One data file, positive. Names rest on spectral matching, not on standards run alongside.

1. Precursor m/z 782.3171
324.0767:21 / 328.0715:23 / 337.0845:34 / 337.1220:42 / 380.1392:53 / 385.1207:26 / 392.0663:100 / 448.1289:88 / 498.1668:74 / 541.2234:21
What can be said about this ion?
Unassigned. It comes off at 4.4 min.

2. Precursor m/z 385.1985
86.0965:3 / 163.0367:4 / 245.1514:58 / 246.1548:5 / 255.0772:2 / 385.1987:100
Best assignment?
Composition C21H30NaO5+; not identified further. It comes off at 4.3 min.
Fragment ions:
163.0367 = C7H8NaO3+
245.1514 = C14H22NaO2+
385.1987 = C21H30NaO5+ precursor
Ranked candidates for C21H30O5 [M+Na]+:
0.06 Talarolutin A, CC1CC(=O)C2=C(O1)OC1(C)CCC3C(C)(C)C(O)CC(=O)C3(C)C1C2
0.04 CC1CC(=O)C2=C(O1)OC1(C)CCC3(O)C(C)(C)CCC(=O)C3(C)C1C2
0.90 not listed

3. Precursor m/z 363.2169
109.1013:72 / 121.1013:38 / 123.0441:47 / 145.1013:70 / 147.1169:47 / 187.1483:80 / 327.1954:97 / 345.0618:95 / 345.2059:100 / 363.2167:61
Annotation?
Composition C21H31O5+; not identified further. It comes off at 4.3 min.
Fragment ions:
109.1013 = C8H13+
121.1013 = C9H13+
123.0441 = C7H7O2+
145.1013 = C11H13+
147.1169 = C11H15+
187.1483 = C14H19+
327.1954 = C21H27O3+ (2 H2O lost)
345.2059 = C21H29O4+ (H2O lost)
363.2167 = C21H31O5+ precursor

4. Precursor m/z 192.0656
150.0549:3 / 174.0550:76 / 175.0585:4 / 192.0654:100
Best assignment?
Composition C10H10NO3+; not identified further. It comes off at 4.1 min.
Fragment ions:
174.0550 = C10H8NO2+ (H2O lost)
192.0654 = C10H10NO3+ precursor

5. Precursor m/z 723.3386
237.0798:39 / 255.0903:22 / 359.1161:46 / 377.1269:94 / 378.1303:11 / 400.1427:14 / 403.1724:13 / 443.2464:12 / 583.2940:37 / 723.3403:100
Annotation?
Not annotated. It comes off at 4.5 min.

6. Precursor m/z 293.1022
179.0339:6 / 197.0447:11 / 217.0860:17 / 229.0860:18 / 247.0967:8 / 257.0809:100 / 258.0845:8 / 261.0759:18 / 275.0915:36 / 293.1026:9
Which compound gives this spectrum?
Formula C15H16O6, ion [M+H]+. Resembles Altenuene (COc1cc(O)c2c(c1)C1=CC(O)C(O)CC1(C)OC2=O) but not peak for peak; possibly an isomer. (Organoheterocyclic compounds / Benzopyrans). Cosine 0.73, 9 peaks. It comes off at 4.4 min.
Fragment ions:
229.0860 = C14H13O3+ (CH2O2 + H2O lost)
247.0967 = C14H15O4+ (CH2O2 lost)
257.0809 = C15H13O4+ (2 H2O lost)
275.0915 = C15H15O5+ (H2O lost)
293.1026 = C15H17O6+ precursor

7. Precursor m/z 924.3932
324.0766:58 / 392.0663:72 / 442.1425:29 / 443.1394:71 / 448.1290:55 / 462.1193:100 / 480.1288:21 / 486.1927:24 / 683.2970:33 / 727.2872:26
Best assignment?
Unknown. It comes off at 4.3 min.

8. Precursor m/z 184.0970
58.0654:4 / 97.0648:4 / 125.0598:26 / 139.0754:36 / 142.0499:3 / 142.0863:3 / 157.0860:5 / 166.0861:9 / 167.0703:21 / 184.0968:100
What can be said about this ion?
Likely formula C9H13NO3 ([M+H]+, ion C9H14NO3+). It comes off at 4.3 min.
Fragment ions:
58.0654 = C3H8N+
97.0648 = C6H9O+ (C3H5NO2 lost)
125.0598 = C7H9O2+ (C2H5NO lost)
139.0754 = C8H11O2+ (CH3NO lost)
142.0499 = C6H8NO3+ (C3H6 lost)
142.0863 = C7H12NO2+ (C2H2O lost)
157.0860 = C8H13O3+ (HCN lost)
166.0861 = C9H12NO2+ (H2O lost)
167.0703 = C9H11O3+ (NH3 lost)
184.0968 = C9H14NO3+ precursor
Ranked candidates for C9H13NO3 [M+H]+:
0.15 3-Aipta, CC(=O)C1=C(O)C(C(C)C)NC1=O
0.85 not listed

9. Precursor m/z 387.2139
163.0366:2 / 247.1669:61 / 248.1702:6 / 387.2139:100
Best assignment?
Likely formula C21H32O5 ([M+Na]+, ion C21H32NaO5+). It comes off at 4.5 min.
Fragment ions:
247.1669 = C14H24NaO2+
387.2139 = C21H32NaO5+ precursor
Ranked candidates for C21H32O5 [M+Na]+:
0.22 Talarolutin B, CC1CC(=O)C2=C(O1)OC1(C)CCC3C(C)(C)C(O)CC(O)C3(C)C1C2
0.11 Tricycloalternarene 6a, CC(CCC(O)C(C)(C)O)C1=CCC2(C)OC3=C(CC12)C(=O)CCC3O
0.11 Tricycloalternarene E, CC(CO)CCCC(C)C1=CCC2(C)OC3=C(CC12O)C(=O)C(O)CC3
0.08 Tricycloalternarene 6b, CC(CCC(O)C(C)(C)O)C1=CCC2(C)OC3=C(CC12)C(=O)C(O)CC3
0.48 not listed

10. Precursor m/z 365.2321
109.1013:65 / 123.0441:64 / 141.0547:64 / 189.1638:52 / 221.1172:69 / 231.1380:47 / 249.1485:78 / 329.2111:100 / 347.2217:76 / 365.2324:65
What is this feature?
Composition C21H33O5+; not identified further. Likely class: Prenol lipids. It comes off at 4.2 min.
Fragment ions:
109.1013 = C8H13+
123.0441 = C7H7O2+
141.0547 = C7H9O3+
189.1638 = C14H21+
221.1172 = C13H17O3+
231.1380 = C15H19O2+
249.1485 = C15H21O3+
329.2111 = C21H29O3+ (2 H2O lost)
347.2217 = C21H31O4+ (H2O lost)
365.2324 = C21H33O5+ precursor

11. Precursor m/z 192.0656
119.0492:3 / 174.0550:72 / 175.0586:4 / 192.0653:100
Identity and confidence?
Composition C10H10NO3+; not identified further. It comes off at 4.7 min.
Fragment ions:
119.0492 = C8H7O+ (C2H3NO2 lost)
174.0550 = C10H8NO2+ (H2O lost)
192.0653 = C10H10NO3+ precursor

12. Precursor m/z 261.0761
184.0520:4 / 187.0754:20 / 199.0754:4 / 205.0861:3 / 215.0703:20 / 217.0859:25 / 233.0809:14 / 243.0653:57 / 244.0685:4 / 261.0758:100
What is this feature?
Likely formula C14H12O5 ([M+H]+, ion C14H13O5+). It comes off at 4.2 min.
Fragment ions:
187.0754 = C12H11O2+ (C2H2O3 lost)
199.0754 = C13H11O2+ (CH2O3 lost)
205.0861 = C12H13O3+ (C2O2 lost)
215.0703 = C13H11O3+ (CH2O2 lost)
217.0859 = C13H13O3+ (CO2 lost)
233.0809 = C13H13O4+ (CO lost)
243.0653 = C14H11O4+ (H2O lost)
261.0758 = C14H13O5+ precursor
Ranked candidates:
0.19 1-deoxyrubralactone, COc1cc(O)c2c(=O)oc3c(c2c1)C(C)CC3=O as [M+H]+
0.07 Alternarienonic acid, COc1cc(O)c(C(=O)O)c(C2=C(C)CC(O)C2=O)c1 as [M+H-H2O]+
0.74 not listed

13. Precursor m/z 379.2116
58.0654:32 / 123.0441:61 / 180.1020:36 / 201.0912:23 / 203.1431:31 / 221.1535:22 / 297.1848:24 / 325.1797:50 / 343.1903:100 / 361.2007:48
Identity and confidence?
Likely formula C21H30O6 ([M+H]+, ion C21H31O6+). It comes off at 4.3 min.
Fragment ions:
123.0441 = C7H7O2+
201.0912 = C13H13O2+
203.1431 = C14H19O+
221.1535 = C14H21O2+
297.1848 = C20H25O2+ (CH6O4 lost)
325.1797 = C21H25O3+ (3 H2O lost)
343.1903 = C21H27O4+ (2 H2O lost)
361.2007 = C21H29O5+ (H2O lost)

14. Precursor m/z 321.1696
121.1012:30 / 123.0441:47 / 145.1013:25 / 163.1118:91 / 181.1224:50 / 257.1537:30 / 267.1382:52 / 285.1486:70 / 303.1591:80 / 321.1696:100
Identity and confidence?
Composition C18H25O5+; not identified further. It comes off at 4.6 min.
Fragment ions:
121.1012 = C9H13+
123.0441 = C7H7O2+
145.1013 = C11H13+
163.1118 = C11H15O+
181.1224 = C11H17O2+
257.1537 = C17H21O2+ (CH2O2 + H2O lost)
267.1382 = C18H19O2+ (3 H2O lost)
285.1486 = C18H21O3+ (2 H2O lost)
303.1591 = C18H23O4+ (H2O lost)
321.1696 = C18H25O5+ precursor

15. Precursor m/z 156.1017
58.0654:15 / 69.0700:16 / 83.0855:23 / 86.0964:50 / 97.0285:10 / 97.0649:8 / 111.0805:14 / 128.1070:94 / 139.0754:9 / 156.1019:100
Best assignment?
Composition C8H14NO2+; not identified further. It comes off at 4.4 min.
Fragment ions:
58.0654 = C3H8N+ (C5H6O2 lost)
69.0700 = C5H9+ (C3H5NO2 lost)
83.0855 = C6H11+ (C2H3NO2 lost)
86.0964 = C5H12N+ (C3H2O2 lost)
97.0285 = C5H5O2+ (C3H9N lost)
97.0649 = C6H9O+ (C2H5NO lost)
111.0805 = C7H11O+ (CH3NO lost)
128.1070 = C7H14NO+ (CO lost)
139.0754 = C8H11O2+ (NH3 lost)
156.1019 = C8H14NO2+ precursor

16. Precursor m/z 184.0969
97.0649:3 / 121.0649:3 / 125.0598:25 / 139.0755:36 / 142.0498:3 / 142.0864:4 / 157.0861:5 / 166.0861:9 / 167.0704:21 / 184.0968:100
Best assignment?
Likely formula C9H13NO3 ([M+H]+, ion C9H14NO3+). It comes off at 4.6 min.
Fragment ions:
97.0649 = C6H9O+ (C3H5NO2 lost)
121.0649 = C8H9O+ (CH5NO2 lost)
125.0598 = C7H9O2+ (C2H5NO lost)
139.0755 = C8H11O2+ (CH3NO lost)
142.0498 = C6H8NO3+ (C3H6 lost)
142.0864 = C7H12NO2+ (C2H2O lost)
157.0861 = C8H13O3+ (HCN lost)
166.0861 = C9H12NO2+ (H2O lost)
167.0704 = C9H11O3+ (NH3 lost)
184.0968 = C9H14NO3+ precursor
Ranked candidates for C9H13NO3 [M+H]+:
0.15 3-Aipta, CC(=O)C1=C(O)C(C(C)C)NC1=O
0.85 not listed

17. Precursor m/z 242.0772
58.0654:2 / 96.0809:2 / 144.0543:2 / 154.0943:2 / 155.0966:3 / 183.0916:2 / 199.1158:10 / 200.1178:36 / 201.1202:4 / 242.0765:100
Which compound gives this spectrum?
No confident match or formula. It comes off at 4.0 min.

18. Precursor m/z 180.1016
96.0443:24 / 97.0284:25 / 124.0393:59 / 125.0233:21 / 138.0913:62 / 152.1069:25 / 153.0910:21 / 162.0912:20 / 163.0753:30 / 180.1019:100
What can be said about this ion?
Tentative composition C10H14NO2+. It comes off at 4.1 min.
Fragment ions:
96.0443 = C5H6NO+ (C5H8O lost)
97.0284 = C5H5O2+ (C5H9N lost)
124.0393 = C6H6NO2+ (C4H8 lost)
138.0913 = C8H12NO+ (C2H2O lost)
152.1069 = C9H14NO+ (CO lost)
153.0910 = C9H13O2+ (HCN lost)
162.0912 = C10H12NO+ (H2O lost)
163.0753 = C10H11O2+ (NH3 lost)
180.1019 = C10H14NO2+ precursor

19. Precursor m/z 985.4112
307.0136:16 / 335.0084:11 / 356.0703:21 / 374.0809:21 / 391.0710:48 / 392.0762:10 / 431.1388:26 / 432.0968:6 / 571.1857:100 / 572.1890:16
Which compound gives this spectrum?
No annotation. It comes off at 4.6 min.

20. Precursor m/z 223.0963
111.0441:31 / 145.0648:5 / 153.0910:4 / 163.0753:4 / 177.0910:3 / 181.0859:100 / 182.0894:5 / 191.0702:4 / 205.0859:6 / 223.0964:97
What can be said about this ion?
Composition C12H15O4+; not identified further. It comes off at 4.0 min.
Fragment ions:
111.0441 = C6H7O2+
145.0648 = C10H9O+ (C2H6O3 lost)
153.0910 = C9H13O2+ (C3H2O2 lost)
181.0859 = C10H13O3+ (C2H2O lost)
205.0859 = C12H13O3+ (H2O lost)
223.0964 = C12H15O4+ precursor

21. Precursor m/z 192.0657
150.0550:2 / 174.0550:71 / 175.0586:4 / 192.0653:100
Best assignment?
Composition C10H10NO3+; not identified further. It comes off at 4.5 min.
Fragment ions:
174.0550 = C10H8NO2+ (H2O lost)
192.0653 = C10H10NO3+ precursor

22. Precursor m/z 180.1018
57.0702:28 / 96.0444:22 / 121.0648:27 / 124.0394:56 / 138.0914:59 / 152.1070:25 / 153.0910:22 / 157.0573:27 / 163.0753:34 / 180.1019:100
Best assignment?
Tentative composition C10H14NO2+. It comes off at 4.2 min.
Fragment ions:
57.0702 = C4H9+
96.0444 = C5H6NO+ (C5H8O lost)
121.0648 = C8H9O+ (C2H5NO lost)
124.0394 = C6H6NO2+ (C4H8 lost)
138.0914 = C8H12NO+ (C2H2O lost)
152.1070 = C9H14NO+ (CO lost)
153.0910 = C9H13O2+ (HCN lost)
163.0753 = C10H11O2+ (NH3 lost)
180.1019 = C10H14NO2+ precursor

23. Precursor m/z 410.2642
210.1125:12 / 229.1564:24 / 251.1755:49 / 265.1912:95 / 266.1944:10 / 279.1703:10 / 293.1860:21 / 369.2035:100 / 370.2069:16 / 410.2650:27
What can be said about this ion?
Unassigned. It comes off at 4.7 min.

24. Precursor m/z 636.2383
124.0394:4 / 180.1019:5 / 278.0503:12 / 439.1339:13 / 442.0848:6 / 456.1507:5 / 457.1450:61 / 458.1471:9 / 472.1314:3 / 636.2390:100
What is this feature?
Unknown. It comes off at 4.1 min.

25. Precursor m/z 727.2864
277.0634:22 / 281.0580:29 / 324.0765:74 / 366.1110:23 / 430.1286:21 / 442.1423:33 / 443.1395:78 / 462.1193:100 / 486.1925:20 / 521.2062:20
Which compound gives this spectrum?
No confident match or formula. It comes off at 4.3 min.

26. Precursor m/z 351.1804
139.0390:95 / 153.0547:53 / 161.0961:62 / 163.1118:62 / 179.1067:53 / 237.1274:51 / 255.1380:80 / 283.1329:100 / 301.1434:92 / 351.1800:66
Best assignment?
Likely formula C19H26O6 ([M+H]+, ion C19H27O6+). It comes off at 4.2 min.
Fragment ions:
139.0390 = C7H7O3+
153.0547 = C8H9O3+
161.0961 = C11H13O+
163.1118 = C11H15O+
179.1067 = C11H15O2+
237.1274 = C17H17O+
255.1380 = C17H19O2+ (C2H8O4 lost)
283.1329 = C18H19O3+ (CH8O3 lost)
301.1434 = C18H21O4+ (CH6O2 lost)
351.1800 = C19H27O6+ precursor
Ranked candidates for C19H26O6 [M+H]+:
0.07 COC(=O)C(C)=CCCC(C)=CCC1(CC(=O)O)CC(=O)CCC1=O
0.03 C=C(CCC(=O)O)C1CCC2(C)OC3=C(CC12)C(=O)C(OC)CC3O (in silico)
0.90 not listed

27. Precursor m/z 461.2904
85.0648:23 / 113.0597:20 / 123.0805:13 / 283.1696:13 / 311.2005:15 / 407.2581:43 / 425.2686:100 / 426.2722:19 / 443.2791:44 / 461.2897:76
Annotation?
Composition C27H41O6+; not identified further. Likely class: Steroids and steroid derivatives. It comes off at 4.2 min.
Fragment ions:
85.0648 = C5H9O+
113.0597 = C6H9O2+
123.0805 = C8H11O+
283.1696 = C19H23O2+
311.2005 = C21H27O2+
407.2581 = C27H35O3+ (3 H2O lost)
425.2686 = C27H37O4+ (2 H2O lost)
443.2791 = C27H39O5+ (H2O lost)
461.2897 = C27H41O6+ precursor

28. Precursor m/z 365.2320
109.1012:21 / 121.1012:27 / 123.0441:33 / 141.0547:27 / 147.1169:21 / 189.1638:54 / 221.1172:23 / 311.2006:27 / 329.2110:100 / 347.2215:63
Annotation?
Composition C21H33O5+; not identified further. It comes off at 4.7 min.
Fragment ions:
109.1012 = C8H13+
121.1012 = C9H13+
123.0441 = C7H7O2+
141.0547 = C7H9O3+
147.1169 = C11H15+
189.1638 = C14H21+
221.1172 = C13H17O3+
311.2006 = C21H27O2+ (3 H2O lost)
329.2110 = C21H29O3+ (2 H2O lost)
347.2215 = C21H31O4+ (H2O lost)

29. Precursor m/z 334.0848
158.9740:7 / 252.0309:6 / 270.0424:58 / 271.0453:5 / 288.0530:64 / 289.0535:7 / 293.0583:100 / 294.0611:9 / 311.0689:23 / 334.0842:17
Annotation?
Not annotated. It comes off at 4.2 min.

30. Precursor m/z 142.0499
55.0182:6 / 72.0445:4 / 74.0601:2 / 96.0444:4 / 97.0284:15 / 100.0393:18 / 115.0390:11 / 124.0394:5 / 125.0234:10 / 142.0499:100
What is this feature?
Composition C6H8NO3+; not identified further. It comes off at 4.1 min.
Fragment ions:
55.0182 = C3H3O+ (C3H5NO2 lost)
72.0445 = C3H6NO+ (C3H2O2 lost)
96.0444 = C5H6NO+ (CH2O2 lost)
97.0284 = C5H5O2+ (CH3NO lost)
100.0393 = C4H6NO2+ (C2H2O lost)
115.0390 = C5H7O3+ (HCN lost)
124.0394 = C6H6NO2+ (H2O lost)
125.0234 = C6H5O3+ (NH3 lost)
142.0499 = C6H8NO3+ precursor

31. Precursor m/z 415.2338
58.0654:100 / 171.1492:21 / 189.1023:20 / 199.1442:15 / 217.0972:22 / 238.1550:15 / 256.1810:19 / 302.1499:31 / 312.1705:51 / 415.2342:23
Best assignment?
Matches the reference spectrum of Tentoxin. Formula C22H30N4O4, ion [M+H]+, structure CC(C)CC1NC(=O)C(C)N(C)C(=O)CNC(=O)C(=Cc2ccccc2)N(C)C1=O. No standard was run, so an isomer is possible. Belongs to Carboxylic acids and derivatives. It comes off at 4.5 min.
Fragment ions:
58.0654 = C3H8N+
171.1492 = C9H19N2O+
189.1023 = C11H13N2O+
199.1442 = C10H19N2O2+
217.0972 = C12H13N2O2+
238.1550 = C12H20N3O2+
256.1810 = C16H22N3+
302.1499 = C16H20N3O3+
312.1705 = C18H22N3O2+
415.2342 = C22H31N4O4+ precursor

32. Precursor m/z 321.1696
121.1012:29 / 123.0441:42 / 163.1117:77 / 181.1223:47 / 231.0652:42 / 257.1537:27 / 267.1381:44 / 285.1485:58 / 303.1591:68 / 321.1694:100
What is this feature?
Composition C18H25O5+; not identified further. It comes off at 4.5 min.
Fragment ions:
121.1012 = C9H13+
123.0441 = C7H7O2+
163.1117 = C11H15O+
181.1223 = C11H17O2+
257.1537 = C17H21O2+ (CH2O2 + H2O lost)
267.1381 = C18H19O2+ (3 H2O lost)
285.1485 = C18H21O3+ (2 H2O lost)
303.1591 = C18H23O4+ (H2O lost)
321.1694 = C18H25O5+ precursor

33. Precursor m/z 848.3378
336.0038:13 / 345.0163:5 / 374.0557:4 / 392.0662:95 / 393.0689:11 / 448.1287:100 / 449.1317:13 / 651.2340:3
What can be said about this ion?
No annotation. It comes off at 4.3 min.

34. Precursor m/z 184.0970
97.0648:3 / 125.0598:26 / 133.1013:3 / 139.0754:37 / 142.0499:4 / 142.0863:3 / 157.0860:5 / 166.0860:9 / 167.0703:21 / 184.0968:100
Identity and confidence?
Likely formula C9H13NO3 ([M+H]+, ion C9H14NO3+). It comes off at 4.5 min.
Fragment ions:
97.0648 = C6H9O+ (C3H5NO2 lost)
125.0598 = C7H9O2+ (C2H5NO lost)
139.0754 = C8H11O2+ (CH3NO lost)
142.0499 = C6H8NO3+ (C3H6 lost)
142.0863 = C7H12NO2+ (C2H2O lost)
157.0860 = C8H13O3+ (HCN lost)
166.0860 = C9H12NO2+ (H2O lost)
167.0703 = C9H11O3+ (NH3 lost)
184.0968 = C9H14NO3+ precursor
Ranked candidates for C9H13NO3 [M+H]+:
0.15 3-Aipta, CC(=O)C1=C(O)C(C(C)C)NC1=O
0.85 not listed

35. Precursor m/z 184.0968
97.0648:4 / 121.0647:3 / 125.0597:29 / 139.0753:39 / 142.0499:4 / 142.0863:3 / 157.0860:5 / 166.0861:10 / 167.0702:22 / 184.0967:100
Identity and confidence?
Likely formula C9H13NO3 ([M+H]+, ion C9H14NO3+). It comes off at 4.1 min.
Fragment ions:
97.0648 = C6H9O+ (C3H5NO2 lost)
121.0647 = C8H9O+ (CH5NO2 lost)
125.0597 = C7H9O2+ (C2H5NO lost)
139.0753 = C8H11O2+ (CH3NO lost)
142.0499 = C6H8NO3+ (C3H6 lost)
142.0863 = C7H12NO2+ (C2H2O lost)
157.0860 = C8H13O3+ (HCN lost)
166.0861 = C9H12NO2+ (H2O lost)
167.0702 = C9H11O3+ (NH3 lost)
184.0967 = C9H14NO3+ precursor
Ranked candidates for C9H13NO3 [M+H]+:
0.15 3-Aipta, CC(=O)C1=C(O)C(C(C)C)NC1=O
0.85 not listed

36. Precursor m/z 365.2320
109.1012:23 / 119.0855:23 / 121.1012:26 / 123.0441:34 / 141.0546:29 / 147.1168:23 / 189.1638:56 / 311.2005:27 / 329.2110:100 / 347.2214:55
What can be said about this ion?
Composition C21H33O5+; not identified further. It comes off at 4.5 min.
Fragment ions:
109.1012 = C8H13+
119.0855 = C9H11+
121.1012 = C9H13+
123.0441 = C7H7O2+
141.0546 = C7H9O3+
147.1168 = C11H15+
189.1638 = C14H21+
311.2005 = C21H27O2+ (3 H2O lost)
329.2110 = C21H29O3+ (2 H2O lost)
347.2214 = C21H31O4+ (H2O lost)

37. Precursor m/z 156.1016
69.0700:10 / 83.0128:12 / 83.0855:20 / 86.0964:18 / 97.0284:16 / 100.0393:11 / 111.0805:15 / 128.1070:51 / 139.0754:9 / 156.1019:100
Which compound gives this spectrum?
Composition C8H14NO2+; not identified further. Possibly formed in the source. It comes off at 4.1 min.
Fragment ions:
69.0700 = C5H9+ (C3H5NO2 lost)
83.0128 = C4H3O2+ (C4H11N lost)
83.0855 = C6H11+ (C2H3NO2 lost)
86.0964 = C5H12N+ (C3H2O2 lost)
97.0284 = C5H5O2+ (C3H9N lost)
100.0393 = C4H6NO2+ (C4H8 lost)
111.0805 = C7H11O+ (CH3NO lost)
128.1070 = C7H14NO+ (CO lost)
139.0754 = C8H11O2+ (NH3 lost)
156.1019 = C8H14NO2+ precursor

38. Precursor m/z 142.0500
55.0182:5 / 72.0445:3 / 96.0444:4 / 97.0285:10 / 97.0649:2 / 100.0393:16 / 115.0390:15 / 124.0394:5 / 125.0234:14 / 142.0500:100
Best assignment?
Composition C6H8NO3+; not identified further. It comes off at 4.4 min.
Fragment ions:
55.0182 = C3H3O+ (C3H5NO2 lost)
72.0445 = C3H6NO+ (C3H2O2 lost)
96.0444 = C5H6NO+ (CH2O2 lost)
97.0285 = C5H5O2+ (CH3NO lost)
100.0393 = C4H6NO2+ (C2H2O lost)
115.0390 = C5H7O3+ (HCN lost)
124.0394 = C6H6NO2+ (H2O lost)
125.0234 = C6H5O3+ (NH3 lost)
142.0500 = C6H8NO3+ precursor

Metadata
Source: Alternaria
Instrument: Q Exactive
Preparation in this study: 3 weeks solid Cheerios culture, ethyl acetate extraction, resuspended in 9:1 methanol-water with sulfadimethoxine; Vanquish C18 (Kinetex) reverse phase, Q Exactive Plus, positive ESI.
Extract: ethyl acetate
Time: 3 weeks
Material: fungal culture extract
Method: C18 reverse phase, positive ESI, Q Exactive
Title: Chemical and Genetic Fungal Diversity
